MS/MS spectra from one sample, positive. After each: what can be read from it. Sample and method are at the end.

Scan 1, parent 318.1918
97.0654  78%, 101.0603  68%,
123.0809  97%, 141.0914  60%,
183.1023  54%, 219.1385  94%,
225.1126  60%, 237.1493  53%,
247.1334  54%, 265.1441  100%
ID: Ion C15H28NO6+, likely [M+NH4]+ of C15H24O6; structure open. Estimated probability 0.98. Elutes at 11.2 min.
Peaks: 97.0654 C6H9O+; 101.0603 C5H9O2+; 141.0914 C8H13O2+; 183.1023 C10H15O3+; 219.1385 C14H19O2+; 225.1126 C12H17O4+; 237.1493 C14H21O3+; 247.1334 C15H19O3+; 265.1441 C15H21O4+

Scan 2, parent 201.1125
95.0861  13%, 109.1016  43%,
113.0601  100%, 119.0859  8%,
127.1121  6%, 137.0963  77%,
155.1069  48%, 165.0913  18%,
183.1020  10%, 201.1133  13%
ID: Level 3: related to the [M+H-H2O]+ ion of Sebacic acid, O=C(O)CCCCCCCCC(=O)O, with +O (+15.9949 Da). (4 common, 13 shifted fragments) That gives C10H17O4+. The formula is firmer than the structure. Elutes at 11.3 min.
Peaks: 95.0861 C7H11+; 113.0601 C6H9O2+; 119.0859 C9H11+; 127.1121 C8H15O+; 137.0963 C9H13O+; 155.1069 C9H15O2+; 165.0913 C10H13O2+; 183.1020 C10H15O3+; 201.1133 C10H17O4+ precursor

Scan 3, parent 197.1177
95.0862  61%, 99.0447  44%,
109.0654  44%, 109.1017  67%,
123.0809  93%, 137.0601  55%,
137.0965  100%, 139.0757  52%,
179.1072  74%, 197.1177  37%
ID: Level 3: related to the [M+H-H2O]+ ion of 5-(6-Methyl-6-hydroxyheptyl)furan-2(5H)-one, CC(C)(O)CCCCCC1C=CC(=O)O1, with +O -CH2 (+1.9793 Da). (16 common, 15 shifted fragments) Ion formula C11H17O3+. The scaffold is a hypothesis. Elutes at 11.3 min.
Peaks: 95.0862 C7H11+; 99.0447 C5H7O2+; 109.0654 C7H9O+; 109.1017 C8H13+; 137.0601 C8H9O2+; 137.0965 C9H13O+; 139.0757 C8H11O2+; 179.1072 C11H15O2+; 197.1177 C11H17O3+ precursor

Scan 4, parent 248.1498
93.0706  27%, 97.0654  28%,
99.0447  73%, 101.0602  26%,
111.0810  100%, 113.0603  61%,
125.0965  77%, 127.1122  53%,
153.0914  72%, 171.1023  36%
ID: Ion C11H22NO5+, likely [M+NH4]+ of C11H18O5; structure open. Estimated probability 0.96. Elutes at 11.3 min.
Peaks: 93.0706 C7H9+; 97.0654 C6H9O+; 99.0447 C5H7O2+; 101.0602 C5H9O2+; 111.0810 C7H11O+; 113.0603 C6H9O2+; 125.0965 C8H13O+; 127.1122 C8H15O+; 153.0914 C9H13O2+; 171.1023 C9H15O3+

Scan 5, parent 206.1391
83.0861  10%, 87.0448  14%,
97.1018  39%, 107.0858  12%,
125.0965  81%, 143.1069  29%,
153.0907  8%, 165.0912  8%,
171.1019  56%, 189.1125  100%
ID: Ion C9H20NO4+, likely [M+NH4]+ of C9H16O4; structure open. Estimated probability 0.95. Elutes at 11.3 min.
Candidates for C9H16O4 [M+NH4]+, with the chance of each: Azelaic acid, O=C(O)CCCCCCCC(=O)O 27%; none of these 73%
Peaks: 83.0861 C6H11+; 87.0448 C4H7O2+; 97.1018 C7H13+; 107.0858 C8H11+; 125.0965 C8H13O+; 143.1069 C8H15O2+; 171.1019 C9H15O3+; 189.1125 C9H17O4+

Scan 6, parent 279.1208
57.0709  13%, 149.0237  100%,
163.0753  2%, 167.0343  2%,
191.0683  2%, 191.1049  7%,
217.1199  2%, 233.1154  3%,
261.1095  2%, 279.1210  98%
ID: Composition C13H20NaO5+; not identified further. This ion alone may not settle the call. Estimated probability 0.93. Elutes at 11.3 min.
Peaks: 57.0709 C4H9+; 149.0237 C8H5O3+; 191.1049 C10H16NaO2+; 279.1210 C13H20NaO5+ precursor

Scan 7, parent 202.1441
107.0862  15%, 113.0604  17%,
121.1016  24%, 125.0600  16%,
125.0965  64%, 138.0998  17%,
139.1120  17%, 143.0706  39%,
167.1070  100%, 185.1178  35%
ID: Ion C10H20NO3+, likely [M+NH4]+ of C10H16O3; structure open. Estimated probability 0.93. Elutes at 11.3 min.
Peaks: 107.0862 C8H11+; 113.0604 C6H9O2+; 121.1016 C9H13+; 125.0600 C7H9O2+; 125.0965 C8H13O+; 139.1120 C9H15O+; 143.0706 C7H11O3+; 167.1070 C10H15O2+; 185.1178 C10H17O3+

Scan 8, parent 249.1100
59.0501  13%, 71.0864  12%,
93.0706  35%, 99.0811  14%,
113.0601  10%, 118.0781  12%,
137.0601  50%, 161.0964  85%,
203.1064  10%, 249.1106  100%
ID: Ion C12H18NaO4+, likely [M+Na]+ of C12H18O4; structure open. Estimated probability 0.95. Elutes at 11.3 min.
Peaks: 59.0501 C3H7O+; 71.0864 C5H11+; 93.0706 C7H9+; 99.0811 C6H11O+; 113.0601 C6H9O2+; 118.0781 C9H10+•; 137.0601 C8H9O2+; 161.0964 C11H13O+; 203.1064 C11H16NaO2+; 249.1106 C12H18NaO4+ precursor

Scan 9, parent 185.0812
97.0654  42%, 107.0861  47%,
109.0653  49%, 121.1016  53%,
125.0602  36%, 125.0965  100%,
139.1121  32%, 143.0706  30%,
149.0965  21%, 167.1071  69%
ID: Composition C9H13O4+; not identified further. Estimated probability 0.99. Elutes at 11.4 min.
Peaks: 97.0654 C6H9O+; 107.0861 C8H11+; 109.0653 C7H9O+; 125.0602 C7H9O2+; 143.0706 C7H11O3+

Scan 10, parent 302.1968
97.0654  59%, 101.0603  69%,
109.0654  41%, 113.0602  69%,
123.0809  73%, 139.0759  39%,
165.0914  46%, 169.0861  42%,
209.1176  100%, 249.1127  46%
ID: Ion C15H28NO5+, likely [M+NH4]+ of C15H24O5; structure open. Estimated probability 0.94. Elutes at 11.4 min.
Peaks: 97.0654 C6H9O+; 101.0603 C5H9O2+; 109.0654 C7H9O+; 113.0602 C6H9O2+; 139.0759 C8H11O2+; 165.0914 C10H13O2+; 169.0861 C9H13O3+; 209.1176 C12H17O3+

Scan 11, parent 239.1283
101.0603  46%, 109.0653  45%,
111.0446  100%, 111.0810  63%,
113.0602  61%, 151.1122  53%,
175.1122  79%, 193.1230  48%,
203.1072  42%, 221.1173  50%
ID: Composition C13H19O4+; not identified further. Estimated probability 1.00. Elutes at 11.4 min.
Peaks: 101.0603 C5H9O2+; 109.0653 C7H9O+; 111.0446 C6H7O2+; 111.0810 C7H11O+; 113.0602 C6H9O2+; 151.1122 C10H15O+; 175.1122 C12H15O+; 193.1230 C12H17O2+; 203.1072 C13H15O2+

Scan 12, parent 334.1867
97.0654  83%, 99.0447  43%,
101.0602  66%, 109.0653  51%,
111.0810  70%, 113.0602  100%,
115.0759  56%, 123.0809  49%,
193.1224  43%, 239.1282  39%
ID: Ion C15H28NO7+, likely [M+NH4]+ of C15H24O7; structure open. Estimated probability 0.92. Elutes at 11.4 min.
Peaks: 97.0654 C6H9O+; 99.0447 C5H7O2+; 101.0602 C5H9O2+; 109.0653 C7H9O+; 111.0810 C7H11O+; 113.0602 C6H9O2+; 115.0759 C6H11O2+; 239.1282 C13H19O4+

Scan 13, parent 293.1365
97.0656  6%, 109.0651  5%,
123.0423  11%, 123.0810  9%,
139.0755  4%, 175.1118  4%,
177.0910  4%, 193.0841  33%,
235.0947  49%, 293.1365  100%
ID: Ion C14H22NaO5+, likely [M+Na]+ of C14H22O5; structure open. Estimated probability 0.94. Elutes at 11.4 min.
Peaks: 97.0656 C6H9O+; 109.0651 C7H9O+; 123.0423 C5H8NaO2+; 139.0755 C8H11O2+; 193.0841 C9H14NaO3+; 235.0947 C11H16NaO4+; 293.1365 C14H22NaO5+ precursor

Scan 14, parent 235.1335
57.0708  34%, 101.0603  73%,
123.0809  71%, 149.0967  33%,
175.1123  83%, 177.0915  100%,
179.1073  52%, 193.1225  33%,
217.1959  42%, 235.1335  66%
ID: Composition C14H19O3+; not identified further. Estimated probability 1.00. Elutes at 11.4 min.
Peaks: 57.0708 C4H9+; 101.0603 C5H9O2+; 149.0967 C10H13O+; 175.1123 C12H15O+; 177.0915 C11H13O2+; 179.1073 C11H15O2+; 193.1225 C12H17O2+; 235.1335 C14H19O3+ precursor

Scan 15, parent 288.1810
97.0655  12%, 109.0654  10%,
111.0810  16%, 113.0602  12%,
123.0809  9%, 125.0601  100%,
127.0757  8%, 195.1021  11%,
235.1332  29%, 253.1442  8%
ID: Ion C14H26NO5+, likely [M+NH4]+ of C14H22O5; structure open. Estimated probability 0.98. Elutes at 11.4 min.
Peaks: 97.0655 C6H9O+; 109.0654 C7H9O+; 111.0810 C7H11O+; 113.0602 C6H9O2+; 125.0601 C7H9O2+; 127.0757 C7H11O2+; 195.1021 C11H15O3+; 235.1332 C14H19O3+; 253.1442 C14H21O4+

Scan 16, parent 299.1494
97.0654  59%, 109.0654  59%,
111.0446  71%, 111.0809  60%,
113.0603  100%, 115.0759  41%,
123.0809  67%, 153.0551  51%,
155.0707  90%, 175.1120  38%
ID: Composition C15H23O6+; not identified further. Estimated probability 1.00. Elutes at 11.4 min.
Peaks: 97.0654 C6H9O+; 109.0654 C7H9O+; 111.0446 C6H7O2+; 111.0809 C7H11O+; 113.0603 C6H9O2+; 115.0759 C6H11O2+; 153.0551 C8H9O3+; 155.0707 C8H11O3+; 175.1120 C12H15O+

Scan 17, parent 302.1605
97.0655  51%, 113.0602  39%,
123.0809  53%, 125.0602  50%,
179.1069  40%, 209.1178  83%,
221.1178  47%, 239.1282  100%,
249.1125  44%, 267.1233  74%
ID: Ion C14H24NO6+, likely [M+NH4]+ of C14H20O6; structure open. Estimated probability 0.96. Elutes at 11.5 min.
Peaks: 97.0655 C6H9O+; 113.0602 C6H9O2+; 125.0602 C7H9O2+; 179.1069 C11H15O2+; 209.1178 C12H17O3+; 221.1178 C13H17O3+; 239.1282 C13H19O4+; 249.1125 C14H17O4+; 267.1233 C14H19O5+

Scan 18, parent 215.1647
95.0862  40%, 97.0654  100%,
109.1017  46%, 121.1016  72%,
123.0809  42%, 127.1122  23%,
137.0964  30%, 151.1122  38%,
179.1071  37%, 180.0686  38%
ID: Ion C12H23O3+, likely [M+H]+ of C12H22O3; structure open. Estimated probability 0.95. Elutes at 11.5 min.
Peaks: 95.0862 C7H11+; 97.0654 C6H9O+; 109.1017 C8H13+; 121.1016 C9H13+; 127.1122 C8H15O+; 137.0964 C9H13O+; 151.1122 C10H15O+

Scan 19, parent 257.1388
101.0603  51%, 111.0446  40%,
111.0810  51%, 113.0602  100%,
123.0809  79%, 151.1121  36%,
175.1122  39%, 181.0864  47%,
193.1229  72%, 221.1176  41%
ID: Composition C13H21O5+; not identified further. Estimated probability 0.99. Elutes at 11.5 min.
Peaks: 101.0603 C5H9O2+; 111.0446 C6H7O2+; 111.0810 C7H11O+; 113.0602 C6H9O2+; 151.1121 C10H15O+; 175.1122 C12H15O+; 181.0864 C10H13O3+; 193.1229 C12H17O2+; 221.1176 C13H17O3+

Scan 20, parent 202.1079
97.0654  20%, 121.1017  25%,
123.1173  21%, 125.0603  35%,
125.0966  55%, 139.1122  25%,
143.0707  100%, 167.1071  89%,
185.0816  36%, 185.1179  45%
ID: Ion C9H16NO4+, likely [M+NH4]+ of C9H12O4; structure open. Estimated probability 0.93. Elutes at 11.5 min.
Peaks: 97.0654 C6H9O+; 125.0603 C7H9O2+; 125.0966 C8H13O+; 143.0707 C7H11O3+; 185.0816 C9H13O4+

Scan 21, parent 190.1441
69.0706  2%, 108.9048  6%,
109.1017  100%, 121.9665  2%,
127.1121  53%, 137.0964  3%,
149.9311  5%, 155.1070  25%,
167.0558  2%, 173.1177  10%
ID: Composition C9H20NO3+; not identified further. Estimated probability 1.00. Elutes at 11.5 min.
Peaks: 109.1017 C8H13+; 127.1121 C8H15O+; 155.1070 C9H15O2+; 173.1177 C9H17O3+

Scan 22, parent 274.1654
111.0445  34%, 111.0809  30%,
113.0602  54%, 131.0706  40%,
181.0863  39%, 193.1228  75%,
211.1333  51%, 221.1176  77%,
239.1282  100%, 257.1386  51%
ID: Composition C13H24NO5+; not identified further. Estimated probability 1.00. Elutes at 11.6 min.
Peaks: 111.0445 C6H7O2+; 111.0809 C7H11O+; 113.0602 C6H9O2+; 131.0706 C6H11O3+; 181.0863 C10H13O3+; 193.1228 C12H17O2+; 211.1333 C12H19O3+; 221.1176 C13H17O3+; 239.1282 C13H19O4+; 257.1386 C13H21O5+

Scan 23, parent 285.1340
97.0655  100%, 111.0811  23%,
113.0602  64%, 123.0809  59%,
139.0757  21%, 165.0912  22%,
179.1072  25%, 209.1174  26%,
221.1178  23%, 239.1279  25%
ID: Ion formula probably C14H21O6+. Estimated probability 0.88. Elutes at 11.6 min.
Peaks: 97.0655 C6H9O+; 111.0811 C7H11O+; 113.0602 C6H9O2+; 139.0757 C8H11O2+; 165.0912 C10H13O2+; 179.1072 C11H15O2+; 209.1174 C12H17O3+; 221.1178 C13H17O3+

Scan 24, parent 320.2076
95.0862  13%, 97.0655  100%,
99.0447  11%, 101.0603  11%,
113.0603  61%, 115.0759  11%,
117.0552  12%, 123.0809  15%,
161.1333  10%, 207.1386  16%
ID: Ion C15H30NO6+, likely [M+NH4]+ of C15H26O6; structure open. Estimated probability 0.95. Elutes at 11.6 min.
Peaks: 95.0862 C7H11+; 97.0655 C6H9O+; 99.0447 C5H7O2+; 101.0603 C5H9O2+; 113.0603 C6H9O2+; 115.0759 C6H11O2+; 117.0552 C5H9O3+; 161.1333 C12H17+; 207.1386 C13H19O2+

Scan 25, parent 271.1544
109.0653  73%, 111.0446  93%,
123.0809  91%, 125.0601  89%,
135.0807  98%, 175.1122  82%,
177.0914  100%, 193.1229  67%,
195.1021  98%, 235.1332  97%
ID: Ion formula probably C14H23O5+. Estimated probability 0.68. Elutes at 11.6 min.
Peaks: 109.0653 C7H9O+; 111.0446 C6H7O2+; 125.0601 C7H9O2+; 135.0807 C9H11O+; 175.1122 C12H15O+; 177.0914 C11H13O2+; 193.1229 C12H17O2+; 195.1021 C11H15O3+; 235.1332 C14H19O3+

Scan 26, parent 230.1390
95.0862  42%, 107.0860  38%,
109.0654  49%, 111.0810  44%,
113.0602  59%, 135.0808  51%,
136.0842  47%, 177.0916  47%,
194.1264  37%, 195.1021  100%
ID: Ion C11H20NO4+, likely [M+NH4]+ of C11H16O4; structure open. Estimated probability 0.97. Elutes at 11.7 min.
Peaks: 95.0862 C7H11+; 107.0860 C8H11+; 109.0654 C7H9O+; 111.0810 C7H11O+; 113.0602 C6H9O2+; 135.0808 C9H11O+; 177.0916 C11H13O2+; 195.1021 C11H15O3+

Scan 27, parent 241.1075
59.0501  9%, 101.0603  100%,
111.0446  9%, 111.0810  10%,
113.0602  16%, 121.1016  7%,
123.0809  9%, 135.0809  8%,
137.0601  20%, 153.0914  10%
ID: Composition C12H17O5+; not identified further. Estimated probability 0.97. Elutes at 11.7 min.
Peaks: 59.0501 C3H7O+; 101.0603 C5H9O2+; 111.0446 C6H7O2+; 111.0810 C7H11O+; 113.0602 C6H9O2+; 121.1016 C9H13+; 135.0809 C9H11O+; 137.0601 C8H9O2+; 153.0914 C9H13O2+

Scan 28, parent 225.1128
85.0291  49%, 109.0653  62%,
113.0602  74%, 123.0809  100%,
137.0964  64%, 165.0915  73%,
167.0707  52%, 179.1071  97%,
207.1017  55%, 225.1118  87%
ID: Unassigned. Elutes at 11.7 min.

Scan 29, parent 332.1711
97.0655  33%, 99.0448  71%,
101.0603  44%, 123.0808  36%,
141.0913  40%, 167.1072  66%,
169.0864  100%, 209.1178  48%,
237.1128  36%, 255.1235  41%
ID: Ion C15H26NO7+, likely [M+NH4]+ of C15H22O7; structure open. Estimated probability 0.93. Elutes at 11.7 min.
Peaks: 97.0655 C6H9O+; 99.0448 C5H7O2+; 101.0603 C5H9O2+; 141.0913 C8H13O2+; 167.1072 C10H15O2+; 169.0864 C9H13O3+; 209.1178 C12H17O3+; 237.1128 C13H17O4+; 255.1235 C13H19O5+

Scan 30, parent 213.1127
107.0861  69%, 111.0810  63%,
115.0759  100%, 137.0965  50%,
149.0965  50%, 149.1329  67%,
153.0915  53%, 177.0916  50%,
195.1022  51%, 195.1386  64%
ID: Composition C11H17O4+; not identified further. Estimated probability 0.99. Elutes at 11.7 min.
Peaks: 107.0861 C8H11+; 111.0810 C7H11O+; 115.0759 C6H11O2+; 137.0965 C9H13O+; 149.0965 C10H13O+; 153.0915 C9H13O2+; 177.0916 C11H13O2+; 195.1022 C11H15O3+

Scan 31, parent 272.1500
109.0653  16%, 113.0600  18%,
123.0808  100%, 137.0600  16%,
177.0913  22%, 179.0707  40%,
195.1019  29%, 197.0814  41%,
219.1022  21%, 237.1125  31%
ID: Ion formula probably C13H22NO5+. Estimated probability 0.72. Elutes at 11.8 min.
Peaks: 109.0653 C7H9O+; 113.0600 C6H9O2+; 137.0600 C8H9O2+; 177.0913 C11H13O2+; 179.0707 C10H11O3+; 195.1019 C11H15O3+; 197.0814 C10H13O4+; 219.1022 C13H15O3+; 237.1125 C13H17O4+

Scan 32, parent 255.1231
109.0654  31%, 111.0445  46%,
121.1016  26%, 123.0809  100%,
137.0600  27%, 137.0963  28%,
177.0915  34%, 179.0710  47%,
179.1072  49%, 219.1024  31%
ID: Composition C13H19O5+; not identified further. Estimated probability 0.96. Elutes at 11.8 min.
Peaks: 109.0654 C7H9O+; 111.0445 C6H7O2+; 121.1016 C9H13+; 137.0600 C8H9O2+; 137.0963 C9H13O+; 177.0915 C11H13O2+; 179.0710 C10H11O3+; 179.1072 C11H15O2+; 219.1024 C13H15O3+

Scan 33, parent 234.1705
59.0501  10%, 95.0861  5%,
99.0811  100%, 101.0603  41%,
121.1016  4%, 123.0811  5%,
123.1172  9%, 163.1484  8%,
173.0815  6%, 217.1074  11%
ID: Ion C11H24NO4+, likely [M+NH4]+ of C11H20O4; structure open. Estimated probability 0.95. Elutes at 11.8 min.
Peaks: 59.0501 C3H7O+; 95.0861 C7H11+; 99.0811 C6H11O+; 101.0603 C5H9O2+; 121.1016 C9H13+; 123.1172 C9H15+

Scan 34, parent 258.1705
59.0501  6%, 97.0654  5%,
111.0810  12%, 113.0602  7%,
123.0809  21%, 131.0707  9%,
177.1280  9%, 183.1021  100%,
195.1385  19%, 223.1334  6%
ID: Composition C13H24NO4+; not identified further. Estimated probability 0.99. Elutes at 11.9 min.
Peaks: 59.0501 C3H7O+; 97.0654 C6H9O+; 111.0810 C7H11O+; 113.0602 C6H9O2+; 131.0707 C6H11O3+; 177.1280 C12H17O+; 183.1021 C10H15O3+; 195.1385 C12H19O2+; 223.1334 C13H19O3+

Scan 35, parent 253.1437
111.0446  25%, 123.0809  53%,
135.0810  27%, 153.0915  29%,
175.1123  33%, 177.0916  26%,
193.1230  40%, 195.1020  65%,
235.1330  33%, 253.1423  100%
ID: Not annotated. Elutes at 11.9 min.

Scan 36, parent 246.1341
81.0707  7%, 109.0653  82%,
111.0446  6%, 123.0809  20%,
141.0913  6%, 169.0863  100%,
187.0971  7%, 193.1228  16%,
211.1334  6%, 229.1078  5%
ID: Ion C11H20NO5+, likely [M+NH4]+ of C11H16O5; structure open. Estimated probability 0.98. Elutes at 11.9 min.
Peaks: 81.0707 C6H9+; 109.0653 C7H9O+; 111.0446 C6H7O2+; 141.0913 C8H13O2+; 169.0863 C9H13O3+; 187.0971 C9H15O4+; 229.1078 C11H17O5+

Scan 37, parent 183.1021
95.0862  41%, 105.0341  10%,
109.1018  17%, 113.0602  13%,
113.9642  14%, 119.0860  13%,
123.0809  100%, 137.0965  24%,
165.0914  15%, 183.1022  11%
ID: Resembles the [M+H]+ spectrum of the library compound (COc1ccc(OC)c(CCN)c1, m/z 182.1176); the precursor differs by +O -HN. (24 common, 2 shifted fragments) Ion C10H15O3+, neutral C10H14O3. The scaffold is a hypothesis. Co-elutes with scan 34, which gives this ion as a fragment: possibly formed in the source. Elutes at 11.9 min.
Peaks: 95.0862 C7H11+; 105.0341 C7H5O+; 109.1018 C8H13+; 113.0602 C6H9O2+; 119.0860 C9H11+; 137.0965 C9H13O+; 165.0914 C10H13O2+; 183.1022 C10H15O3+ precursor

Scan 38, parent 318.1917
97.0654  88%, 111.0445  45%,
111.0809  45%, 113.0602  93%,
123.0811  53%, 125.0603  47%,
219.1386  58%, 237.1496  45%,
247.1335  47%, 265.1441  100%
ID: Ion C15H28NO6+, likely [M+NH4]+ of C15H24O6; structure open. Estimated probability 0.97. Elutes at 11.9 min.
Peaks: 97.0654 C6H9O+; 111.0445 C6H7O2+; 111.0809 C7H11O+; 113.0602 C6H9O2+; 125.0603 C7H9O2+; 219.1386 C14H19O2+; 237.1496 C14H21O3+; 247.1335 C15H19O3+; 265.1441 C15H21O4+

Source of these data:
Source given for the study: C57BL/6
Mass spectrometer: Q-Exactive
Study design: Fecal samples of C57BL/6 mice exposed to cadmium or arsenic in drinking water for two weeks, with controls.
Method: nanoLC Q-Exactive positive DDA
Dataset: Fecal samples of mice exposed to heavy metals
